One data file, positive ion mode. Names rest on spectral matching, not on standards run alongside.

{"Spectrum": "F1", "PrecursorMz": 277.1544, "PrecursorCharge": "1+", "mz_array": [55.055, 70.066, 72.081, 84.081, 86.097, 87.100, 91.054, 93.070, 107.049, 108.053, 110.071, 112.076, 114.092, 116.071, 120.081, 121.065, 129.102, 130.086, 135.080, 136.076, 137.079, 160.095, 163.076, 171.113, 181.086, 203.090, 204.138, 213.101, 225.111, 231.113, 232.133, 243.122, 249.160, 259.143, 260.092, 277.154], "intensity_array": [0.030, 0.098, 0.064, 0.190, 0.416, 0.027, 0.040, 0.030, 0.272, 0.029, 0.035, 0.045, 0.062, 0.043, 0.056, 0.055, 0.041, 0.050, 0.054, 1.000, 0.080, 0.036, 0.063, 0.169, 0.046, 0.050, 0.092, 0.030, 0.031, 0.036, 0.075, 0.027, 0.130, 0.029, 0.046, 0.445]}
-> C15H21N2O3+; most likely C15H20N2O3 as [M+H]+. No structure assigned. (p = 0.91). RT = 119 s.
Ranked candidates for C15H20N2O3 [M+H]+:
Cyclo(Tyr-Leu), CC(C)CC1NC(=O)C(Cc2ccc(O)cc2)NC1=O (0.11)
CCC(C)C1NC(=O)C(Cc2ccc(O)cc2)NC1=O (0.04)
something else (0.85)
Peak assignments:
70.066 = C4H8N+
72.081 = C4H10N+
84.081 = C5H10N+
86.097 = C5H12N+
107.049 = C7H7O+
112.076 = C6H10NO+
114.092 = C6H12NO+
116.071 = C5H10NO2+
120.081 = C8H10N+
121.065 = C8H9O+
129.102 = C6H13N2O+
130.086 = C6H12NO2+
135.080 = C9H11O+
136.076 = C8H10NO+
163.076 = C10H11O2+
171.113 = C8H15N2O2+
181.086 = C10H13O3+ (C5H8N2 lost)
204.138 = C13H18NO+ (C2H3NO2 lost)
232.133 = C14H18NO2+ (CH3NO lost)
249.160 = C14H21N2O2+ (CO lost)
277.154 = precursor

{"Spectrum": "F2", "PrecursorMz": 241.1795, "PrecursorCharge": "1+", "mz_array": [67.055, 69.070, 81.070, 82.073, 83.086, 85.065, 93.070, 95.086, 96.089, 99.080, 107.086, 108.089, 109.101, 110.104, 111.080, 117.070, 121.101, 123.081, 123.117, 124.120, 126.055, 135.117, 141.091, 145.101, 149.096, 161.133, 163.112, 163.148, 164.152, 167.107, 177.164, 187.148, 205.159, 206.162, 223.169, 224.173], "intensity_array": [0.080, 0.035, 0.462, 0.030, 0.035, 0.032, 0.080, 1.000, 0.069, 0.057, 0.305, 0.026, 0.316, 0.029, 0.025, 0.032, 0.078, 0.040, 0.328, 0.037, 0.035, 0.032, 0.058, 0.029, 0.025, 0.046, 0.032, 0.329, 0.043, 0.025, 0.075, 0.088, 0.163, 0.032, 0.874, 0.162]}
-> C14H25O3+; most likely C14H24O3 as [M+H]+. No structure assigned. (p = 0.71). RT = 127 s.
Peak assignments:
67.055 = C5H7+
81.070 = C6H9+
93.070 = C7H9+
95.086 = C7H11+
99.080 = C6H11O+
107.086 = C8H11+
109.101 = C8H13+
123.081 = C8H11O+
123.117 = C9H15+
141.091 = C8H13O2+
161.133 = C12H17+ (C2H8O3 lost)
163.148 = C12H19+ (C2H6O3 lost)
177.164 = C13H21+ (CH2O2 + H2O lost)
187.148 = C14H19+ (3 H2O lost)
205.159 = C14H21O+ (2 H2O lost)
223.169 = C14H23O2+ (H2O lost)

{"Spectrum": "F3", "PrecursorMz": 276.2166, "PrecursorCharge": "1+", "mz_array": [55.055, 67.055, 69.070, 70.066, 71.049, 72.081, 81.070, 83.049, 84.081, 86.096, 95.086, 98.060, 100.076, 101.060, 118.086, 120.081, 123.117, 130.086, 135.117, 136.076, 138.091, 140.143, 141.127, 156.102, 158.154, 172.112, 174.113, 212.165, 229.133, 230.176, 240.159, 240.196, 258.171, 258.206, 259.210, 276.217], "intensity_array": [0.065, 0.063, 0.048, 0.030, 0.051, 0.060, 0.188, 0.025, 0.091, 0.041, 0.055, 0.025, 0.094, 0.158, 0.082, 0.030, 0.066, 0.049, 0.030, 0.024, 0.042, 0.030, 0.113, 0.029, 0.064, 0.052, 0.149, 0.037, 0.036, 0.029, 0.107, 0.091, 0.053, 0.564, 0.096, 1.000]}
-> C14H30NO4+; most likely C14H29NO4 as [M+H]+. No structure assigned. (p = 0.93). RT = 133 s.
Peak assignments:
55.055 = C4H7+
67.055 = C5H7+
69.070 = C5H9+
70.066 = C4H8N+
71.049 = C4H7O+
72.081 = C4H10N+
81.070 = C6H9+
83.049 = C5H7O+
84.081 = C5H10N+
86.096 = C5H12N+
95.086 = C7H11+
98.060 = C5H8NO+
100.076 = C5H10NO+
101.060 = C5H9O2+
118.086 = C5H12NO2+
120.081 = C8H10N+
123.117 = C9H15+
130.086 = C6H12NO2+
135.117 = C10H15+
136.076 = C8H10NO+
138.091 = C8H12NO+
140.143 = C9H18N+
141.127 = C9H17O+
158.154 = C9H20NO+
174.113 = C8H16NO3+
212.165 = C12H22NO2+ (C2H8O2 lost)
230.176 = C12H24NO3+ (C2H6O lost)
240.196 = C14H26NO2+ (2 H2O lost)
258.206 = C14H28NO3+ (H2O lost)
276.217 = precursor

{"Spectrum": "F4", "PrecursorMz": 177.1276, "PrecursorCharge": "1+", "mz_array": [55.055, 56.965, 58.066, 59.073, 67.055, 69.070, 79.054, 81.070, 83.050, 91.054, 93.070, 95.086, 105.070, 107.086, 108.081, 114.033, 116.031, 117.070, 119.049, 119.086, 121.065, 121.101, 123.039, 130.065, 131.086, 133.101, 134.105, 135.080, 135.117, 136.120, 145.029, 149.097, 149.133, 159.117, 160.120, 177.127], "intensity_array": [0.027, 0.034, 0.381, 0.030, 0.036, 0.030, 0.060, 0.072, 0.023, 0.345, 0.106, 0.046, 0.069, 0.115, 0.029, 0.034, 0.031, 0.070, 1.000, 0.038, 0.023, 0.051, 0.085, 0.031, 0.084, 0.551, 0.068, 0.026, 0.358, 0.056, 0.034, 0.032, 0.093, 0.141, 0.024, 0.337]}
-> Composition C12H17O+; not identified further. (p = 1.00). RT = 134 s.
Peak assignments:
79.054 = C6H7+ (C6H10O lost)
81.070 = C6H9+ (C6H8O lost)
91.054 = C7H7+ (C5H10O lost)
93.070 = C7H9+ (C5H8O lost)
95.086 = C7H11+ (C5H6O lost)
105.070 = C8H9+ (C4H8O lost)
107.086 = C8H11+ (C4H6O lost)
117.070 = C9H9+ (C3H8O lost)
119.049 = C8H7O+ (C4H10 lost)
131.086 = C10H11+ (C2H6O lost)
135.117 = C10H15+ (C2H2O lost)
149.133 = C11H17+ (CO lost)
159.117 = C12H15+ (H2O lost)
177.127 = precursor

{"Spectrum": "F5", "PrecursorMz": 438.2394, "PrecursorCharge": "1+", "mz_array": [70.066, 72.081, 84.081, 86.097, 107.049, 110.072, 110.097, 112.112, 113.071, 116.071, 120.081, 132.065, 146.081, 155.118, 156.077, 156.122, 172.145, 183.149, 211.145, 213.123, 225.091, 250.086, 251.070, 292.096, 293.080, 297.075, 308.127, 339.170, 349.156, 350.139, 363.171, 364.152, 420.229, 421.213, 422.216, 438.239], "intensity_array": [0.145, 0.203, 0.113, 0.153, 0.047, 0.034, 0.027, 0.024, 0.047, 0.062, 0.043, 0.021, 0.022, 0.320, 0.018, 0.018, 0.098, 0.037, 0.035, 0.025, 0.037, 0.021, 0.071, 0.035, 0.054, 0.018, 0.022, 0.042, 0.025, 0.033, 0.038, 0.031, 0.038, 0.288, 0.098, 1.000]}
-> Tentative: Lunarine (C25H31N3O4, [M+H]+), O=C1CCC23C=CC(=O)NCCCCNCCCNC(=O)C=Cc4ccc(c2c4)OC3C1, or a close isomer. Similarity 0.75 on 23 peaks. RT = 135 s.
Peak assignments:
70.066 = C4H8N+
72.081 = C4H10N+
84.081 = C5H10N+
110.097 = C7H12N+
112.112 = C7H14N+
113.071 = C5H9N2O+
155.118 = C8H15N2O+
172.145 = C8H18N3O+
225.091 = C15H13O2+
251.070 = C16H11O3+
292.096 = C18H14NO3+
293.080 = C18H13O4+
339.170 = C20H23N2O3+ (C5H9NO lost)
349.156 = C21H21N2O3+ (C4H11NO lost)
350.139 = C21H20NO4+ (C4H12N2 lost)
363.171 = C22H23N2O3+ (C3H9NO lost)
364.152 = C22H22NO4+ (C3H10N2 lost)
420.229 = C25H30N3O3+ (H2O lost)
421.213 = C25H29N2O4+ (NH3 lost)
438.239 = precursor

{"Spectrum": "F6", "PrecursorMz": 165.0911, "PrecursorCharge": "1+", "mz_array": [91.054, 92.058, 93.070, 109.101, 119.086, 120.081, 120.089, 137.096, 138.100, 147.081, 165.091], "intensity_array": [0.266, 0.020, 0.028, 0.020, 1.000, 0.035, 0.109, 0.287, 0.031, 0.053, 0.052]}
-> Composition C10H13O2+; not identified further. (p = 1.00). RT = 137 s.
Peak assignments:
91.054 = C7H7+ (C3H6O2 lost)
119.086 = C9H11+ (CH2O2 lost)
137.096 = C9H13O+ (CO lost)
147.081 = C10H11O+ (H2O lost)
165.091 = precursor

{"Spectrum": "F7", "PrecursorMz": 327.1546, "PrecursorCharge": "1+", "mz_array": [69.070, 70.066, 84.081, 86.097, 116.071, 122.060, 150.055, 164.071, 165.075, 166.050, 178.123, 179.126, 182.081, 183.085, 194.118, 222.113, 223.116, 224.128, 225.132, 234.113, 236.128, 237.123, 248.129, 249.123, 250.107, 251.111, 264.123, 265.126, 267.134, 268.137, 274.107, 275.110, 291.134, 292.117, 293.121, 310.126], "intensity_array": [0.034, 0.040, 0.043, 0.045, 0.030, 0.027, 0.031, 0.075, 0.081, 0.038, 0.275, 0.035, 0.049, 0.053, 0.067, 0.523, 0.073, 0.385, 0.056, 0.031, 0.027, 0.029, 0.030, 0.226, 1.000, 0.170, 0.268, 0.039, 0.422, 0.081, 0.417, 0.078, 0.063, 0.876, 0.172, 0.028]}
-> Tentative composition C15H23N2O6+. (p = 0.52). RT = 140 s.
Peak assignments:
70.066 = C4H8N+
84.081 = C5H10N+
86.097 = C5H12N+
164.071 = C9H10NO2+
165.075 = C6H13O5+
178.123 = C11H16NO+
182.081 = C9H12NO3+
194.118 = C11H16NO2+
222.113 = C12H16NO3+
224.128 = C12H18NO3+
249.123 = C13H17N2O3+ (C2H6O3 lost)
250.107 = C13H16NO4+ (C2H7NO2 lost)
264.123 = C14H18NO4+ (CH5NO2 lost)
267.134 = C13H19N2O4+ (C2H4O2 lost)
274.107 = C15H16NO4+ (2 H2O + NH3 lost)
291.134 = C15H19N2O4+ (2 H2O lost)
292.117 = C15H18NO5+ (H2O + NH3 lost)

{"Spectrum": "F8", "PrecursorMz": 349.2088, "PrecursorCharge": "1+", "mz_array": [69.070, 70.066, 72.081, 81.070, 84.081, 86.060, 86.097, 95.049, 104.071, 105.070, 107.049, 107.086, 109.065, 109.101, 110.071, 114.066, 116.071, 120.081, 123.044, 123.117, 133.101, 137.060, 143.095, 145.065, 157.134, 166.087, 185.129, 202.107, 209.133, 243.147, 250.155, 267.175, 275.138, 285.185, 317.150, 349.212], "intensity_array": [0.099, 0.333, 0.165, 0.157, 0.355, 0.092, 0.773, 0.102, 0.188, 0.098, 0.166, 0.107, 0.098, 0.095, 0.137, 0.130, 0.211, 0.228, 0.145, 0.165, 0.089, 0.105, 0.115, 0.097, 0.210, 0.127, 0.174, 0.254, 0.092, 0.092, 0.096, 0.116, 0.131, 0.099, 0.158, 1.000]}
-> Composition C17H30N2NaO4+; not identified further. This ion alone may not settle the call. (p = 0.95). RT = 142 s.
Peak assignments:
69.070 = C5H9+
70.066 = C4H8N+
72.081 = C4H10N+
81.070 = C6H9+
84.081 = C5H10N+
86.060 = C4H8NO+
86.097 = C5H12N+
95.049 = C6H7O+
104.071 = C4H10NO2+
105.070 = C8H9+
107.049 = C7H7O+
107.086 = C8H11+
109.065 = C7H9O+
109.101 = C8H13+
116.071 = C5H10NO2+
120.081 = C8H10N+
123.044 = C7H7O2+
123.117 = C9H15+
137.060 = C8H9O2+
145.065 = C10H9O+
157.134 = C8H17N2O+
166.087 = C9H12NO2+
185.129 = C9H17N2O2+
202.107 = C9H16NO4+
209.133 = C16H17+
243.147 = C13H20N2NaO+
275.138 = C13H20N2NaO3+ (C4H10O lost)
349.212 = precursor

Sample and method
Organism or sample type: Mus musculus
MS platform: Q Exactive
Study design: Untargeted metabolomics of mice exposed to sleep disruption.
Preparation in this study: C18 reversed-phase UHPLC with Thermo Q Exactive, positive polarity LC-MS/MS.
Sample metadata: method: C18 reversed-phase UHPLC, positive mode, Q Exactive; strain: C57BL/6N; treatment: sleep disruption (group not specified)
Title: ONR MouseStudy
